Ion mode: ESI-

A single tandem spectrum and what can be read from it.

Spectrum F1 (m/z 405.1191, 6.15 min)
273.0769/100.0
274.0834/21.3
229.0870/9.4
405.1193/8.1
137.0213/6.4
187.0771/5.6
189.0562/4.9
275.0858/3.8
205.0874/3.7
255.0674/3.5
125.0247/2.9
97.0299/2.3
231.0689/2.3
Ion C20H21O9-, likely [M-H]- of C20H22O9; structure open.
Chance of each structure for C20H22O9 [M-H]-: 22% OCC1OC(Oc2cc(O)c3c(c2)OC(c2ccc(O)cc2)C(O)C3)C(O)C1O; 78% not listed
